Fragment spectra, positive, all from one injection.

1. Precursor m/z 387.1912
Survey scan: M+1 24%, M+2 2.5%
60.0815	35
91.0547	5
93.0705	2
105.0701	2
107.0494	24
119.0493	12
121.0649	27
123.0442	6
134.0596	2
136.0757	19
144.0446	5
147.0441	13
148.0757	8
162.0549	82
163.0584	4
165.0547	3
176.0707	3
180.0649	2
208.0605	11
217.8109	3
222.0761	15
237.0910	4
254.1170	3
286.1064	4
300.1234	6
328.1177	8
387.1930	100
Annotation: Likely formula C21H27N2O5 ([M]+, ion C21H27N2O5+). Estimated probability 0.90. Elutes at 5.2 min. Energy setting: 40.
Assigned peaks: m/z 60.0815 C3H10N+; m/z 91.0547 C7H7+; m/z 107.0494 C7H7O+; m/z 119.0493 C8H7O+; m/z 121.0649 C8H9O+; m/z 123.0442 C7H7O2+; m/z 136.0757 C8H10NO+; m/z 144.0446 C9H6NO+; m/z 147.0441 C9H7O2+; m/z 148.0757 C9H10NO+; m/z 162.0549 C9H8NO2+; m/z 208.0605 C10H10NO4+; m/z 222.0761 C11H12NO4+; m/z 237.0910 C16H13O2+; m/z 300.1234 C17H18NO4+ loss of C4H9NO; m/z 328.1177 C18H18NO5+ loss of C3H9N; m/z 387.1930 C21H27N2O5+ (precursor)
Possible structures for C21H27N2O5 [M]+ (probability): 0.22 C[N+](C)(C)C(Cc1ccc(O)cc1)C(=O)NC(Cc1ccc(O)cc1)C(=O)O (in silico); 0.78 not listed

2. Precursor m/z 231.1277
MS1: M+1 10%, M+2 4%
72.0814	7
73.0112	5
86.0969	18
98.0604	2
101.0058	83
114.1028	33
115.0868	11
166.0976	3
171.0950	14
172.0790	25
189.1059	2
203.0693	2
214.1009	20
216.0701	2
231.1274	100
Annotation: Likely formula C9H18N4OS ([M+H]+, ion C9H19N4OS+). Estimated probability 0.99. Elutes at 5.2 min. Energy setting: 40.
Assigned peaks: m/z 72.0814 C4H10N+; m/z 73.0112 C3H5S+; m/z 86.0969 C5H12N+; m/z 101.0058 C4H5OS+; m/z 114.1028 C5H12N3+; m/z 115.0868 C5H11N2O+; m/z 171.0950 C8H15N2S+ loss of CH4N2O; m/z 172.0790 C8H14NOS+ loss of CH5N3; m/z 214.1009 C9H16N3OS+ loss of NH3; m/z 231.1274 C9H19N4OS+ (precursor)
Possible structures for C9H18N4OS [M+H]+ (probability): 0.16 CSC=CC(=O)NCCCCNC(=N)N (in silico); 0.04 CSC=CC(=O)NC(=N)NCCCCN (in silico); 0.80 not listed

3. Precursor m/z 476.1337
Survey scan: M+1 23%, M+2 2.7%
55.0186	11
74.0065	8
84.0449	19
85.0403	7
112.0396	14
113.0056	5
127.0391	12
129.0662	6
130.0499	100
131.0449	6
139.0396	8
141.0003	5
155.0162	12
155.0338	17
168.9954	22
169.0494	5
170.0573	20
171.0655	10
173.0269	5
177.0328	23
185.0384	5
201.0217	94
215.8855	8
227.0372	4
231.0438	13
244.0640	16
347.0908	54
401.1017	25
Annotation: Likely formula C18H25N3O10S ([M+H]+, ion C18H26N3O10S+). Estimated probability 0.97. Elutes at 5.2 min. Energy setting: 40.
Assigned peaks: m/z 55.0186 C3H3O+; m/z 74.0065 C2H4NS+; m/z 84.0449 C4H6NO+; m/z 85.0403 C3H5N2O+; m/z 112.0396 C5H6NO2+; m/z 113.0056 C5H5OS+; m/z 127.0391 C6H7O3+; m/z 129.0662 C5H9N2O2+; m/z 130.0499 C5H8NO3+; m/z 131.0449 C4H7N2O3+; m/z 139.0396 C7H7O3+; m/z 141.0003 C6H5O2S+; m/z 155.0162 C7H7O2S+; m/z 155.0338 C7H7O4+; m/z 168.9954 C7H5O3S+; m/z 169.0494 C8H9O4+; m/z 170.0573 C6H8N3O3+; m/z 171.0655 C8H11O4+; m/z 173.0269 C7H9O3S+; m/z 177.0328 C5H9N2O3S+; m/z 201.0217 C8H9O4S+; m/z 244.0640 C10H14NO4S+; m/z 347.0908 C13H19N2O7S+; m/z 401.1017 C16H21N2O8S+ loss of C2H5NO2

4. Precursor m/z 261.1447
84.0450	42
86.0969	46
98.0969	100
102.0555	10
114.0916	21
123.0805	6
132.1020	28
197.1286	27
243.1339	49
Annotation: Likely formula C11H20N2O5 ([M+H]+, ion C11H21N2O5+). Estimated probability 0.95. Elutes at 5.2 min. Energy setting: 40.
Assigned peaks: m/z 84.0450 C4H6NO+; m/z 86.0969 C5H12N+; m/z 98.0969 C6H12N+; m/z 102.0555 C4H8NO2+; m/z 114.0916 C6H12NO+; m/z 123.0805 C8H11O+; m/z 132.1020 C6H14NO2+; m/z 197.1286 C10H17N2O2+ loss of CH2O2 + H2O; m/z 243.1339 C11H19N2O4+ loss of H2O
Possible structures for C11H20N2O5 [M+H]+ (probability): 0.06 CC(=O)NCCCCNC(CCC(=O)O)C(=O)O; 0.04 Glu-Leu, CC(C)CC(NC(=O)C(N)CCC(=O)O)C(=O)O; 0.90 not listed

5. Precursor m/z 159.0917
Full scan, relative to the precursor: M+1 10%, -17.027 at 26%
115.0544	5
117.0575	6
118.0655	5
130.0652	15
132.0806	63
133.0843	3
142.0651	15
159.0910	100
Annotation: Composition C10H11N2+; not identified further. Estimated probability 1.00. Elutes at 5.2 min. Energy setting: 40.
Assigned peaks: m/z 115.0544 C9H7+ loss of CH4N2; m/z 118.0655 C8H8N+ loss of C2H3N; m/z 130.0652 C9H8N+ loss of CH3N; m/z 132.0806 C9H10N+ loss of HCN; m/z 142.0651 C10H8N+ loss of NH3; m/z 159.0910 C10H11N2+ (precursor)

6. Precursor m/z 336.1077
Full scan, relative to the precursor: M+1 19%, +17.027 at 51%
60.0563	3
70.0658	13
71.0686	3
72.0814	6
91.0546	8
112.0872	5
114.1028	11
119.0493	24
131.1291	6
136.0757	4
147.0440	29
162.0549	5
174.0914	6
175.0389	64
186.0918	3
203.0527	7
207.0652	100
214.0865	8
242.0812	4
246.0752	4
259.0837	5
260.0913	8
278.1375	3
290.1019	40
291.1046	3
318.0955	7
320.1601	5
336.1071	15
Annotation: Composition C16H18NO7+; not identified further. Estimated probability 0.99. Elutes at 5.2 min. Energy setting: 40.
Assigned peaks: m/z 70.0658 C4H8N+; m/z 72.0814 C4H10N+; m/z 91.0546 C7H7+; m/z 119.0493 C8H7O+; m/z 147.0440 C9H7O2+; m/z 162.0549 C9H8NO2+; m/z 174.0914 C11H12NO+; m/z 175.0389 C10H7O3+; m/z 207.0652 C11H11O4+; m/z 214.0865 C13H12NO2+; m/z 242.0812 C14H12NO3+ loss of C2H6O4; m/z 260.0913 C14H14NO4+ loss of C2H4O3; m/z 290.1019 C15H16NO5+ loss of CH2O2; m/z 336.1071 C16H18NO7+ (precursor)

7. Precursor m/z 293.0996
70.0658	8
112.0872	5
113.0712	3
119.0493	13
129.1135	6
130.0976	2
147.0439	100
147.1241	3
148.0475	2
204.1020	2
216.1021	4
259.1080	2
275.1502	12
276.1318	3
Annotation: Composition C11H13N6O4+; not identified further. Another ion of the same compound would help confirm this. Estimated probability 0.97. Elutes at 5.2 min. Energy setting: 40.
Assigned peaks: m/z 70.0658 C4H8N+; m/z 112.0872 C5H10N3+

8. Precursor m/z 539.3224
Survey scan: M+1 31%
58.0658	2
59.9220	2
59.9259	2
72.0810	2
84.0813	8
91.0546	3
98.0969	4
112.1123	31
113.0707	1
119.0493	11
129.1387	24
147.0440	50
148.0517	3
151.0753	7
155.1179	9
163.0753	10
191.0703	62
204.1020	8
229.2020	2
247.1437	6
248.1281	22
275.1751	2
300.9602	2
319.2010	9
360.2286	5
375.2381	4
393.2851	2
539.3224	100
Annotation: Likely formula C30H42N4O5 ([M+H]+, ion C30H43N4O5+). Estimated probability 0.95. Elutes at 5.2 min. Energy setting: 40.
Assigned peaks: m/z 84.0813 C5H10N+; m/z 91.0546 C7H7+; m/z 98.0969 C6H12N+; m/z 112.1123 C7H14N+; m/z 119.0493 C8H7O+; m/z 129.1387 C7H17N2+; m/z 147.0440 C9H7O2+; m/z 148.0517 C7H6N3O+; m/z 151.0753 C9H11O2+; m/z 155.1179 C8H15N2O+; m/z 163.0753 C10H11O2+; m/z 191.0703 C11H11O3+; m/z 204.1020 C12H14NO2+; m/z 247.1437 C14H19N2O2+; m/z 248.1281 C14H18NO3+; m/z 319.2010 C18H27N2O3+; m/z 360.2286 C20H30N3O3+; m/z 539.3224 C30H43N4O5+ (precursor)
Possible structures for C30H42N4O5 [M+H]+ (probability): 0.13 COc1ccc(C=CC(=O)N2CCCCNCCCNC(c3ccc(O)cc3)CC(=O)NCCC2)cc1OC (in silico); 0.87 not listed

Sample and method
Sample origin: Triticum aestivum
Instrument: Thermo Q Exactive HF-X Orbitrap
Material: grain
Extract: 80% methanol
Method: positive polarity, C18
Strain: Zhengmai 7698
Run details: sample source: wheat grains; cultivar: ZM7698
Dataset: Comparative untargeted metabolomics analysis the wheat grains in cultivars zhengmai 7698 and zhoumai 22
